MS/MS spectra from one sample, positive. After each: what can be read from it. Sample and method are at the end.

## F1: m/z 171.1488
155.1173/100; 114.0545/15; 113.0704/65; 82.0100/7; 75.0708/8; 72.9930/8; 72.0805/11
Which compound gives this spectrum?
Composition C9H19N2O+; not identified further. Estimated probability 0.96. It comes off at 496 s. Collision energy 35.
Peak assignments: m/z 72.0805 C4H10N+ loss of C5H9NO; m/z 113.0704 C5H9N2O+ loss of C4H10; m/z 155.1173 C8H15N2O+ loss of CH4

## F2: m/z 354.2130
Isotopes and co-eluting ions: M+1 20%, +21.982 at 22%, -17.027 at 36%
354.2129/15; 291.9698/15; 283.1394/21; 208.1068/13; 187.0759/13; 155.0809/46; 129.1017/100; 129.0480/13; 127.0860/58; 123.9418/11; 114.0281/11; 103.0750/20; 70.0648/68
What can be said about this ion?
Ion C16H28N5O4+, likely [M+H]+ of C16H27N5O4; structure open. Estimated probability 0.91. It comes off at 508 s. Collision energy 35.
Candidates for C16H27N5O4 [M+H]+, with the chance of each: CC(NC(=O)C1CCCN1C(=O)CN)C(=O)NCC(=O)N1CCCC1 (in silico) (9%); CNC(=O)C1CCCN1C(=O)C(C)NC(=O)C1CCCN1C(=O)CN (in silico) (3%); none of these (88%)
Peak assignments: m/z 70.0648 C4H8N+; m/z 103.0750 C5H11O2+; m/z 127.0860 C6H11N2O+; m/z 129.1017 C6H13N2O+; m/z 155.0809 C7H11N2O2+; m/z 208.1068 C10H14N3O2+; m/z 283.1394 C12H19N4O4+ loss of C4H9N; m/z 354.2129 C16H28N5O4+ precursor

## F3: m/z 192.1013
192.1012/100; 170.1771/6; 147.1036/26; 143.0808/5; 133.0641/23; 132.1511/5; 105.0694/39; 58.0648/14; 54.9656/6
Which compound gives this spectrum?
Composition C11H14NO2+; not identified further. Estimated probability 0.97. It comes off at 510 s. Collision energy 35.
Peak assignments: m/z 58.0648 C3H8N+; m/z 105.0694 C8H9+ loss of C3H5NO2; m/z 133.0641 C9H9O+ loss of C2H5NO; m/z 147.1036 C10H13N+•; m/z 192.1012 C11H14NO2+ precursor

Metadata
Source: Homo sapiens
Mass spectrometer: Obitrap ID-X Tribrid
Study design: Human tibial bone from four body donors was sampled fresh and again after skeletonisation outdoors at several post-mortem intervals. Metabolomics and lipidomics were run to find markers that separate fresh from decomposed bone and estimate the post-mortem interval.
Time: 2-10 days (fresh, pre-placement)
Method: HILIC, positive ESI, metabolomics
Material: tibial bone
Clinical group: deceased body donor
Decomposition stage: Fresh
Study: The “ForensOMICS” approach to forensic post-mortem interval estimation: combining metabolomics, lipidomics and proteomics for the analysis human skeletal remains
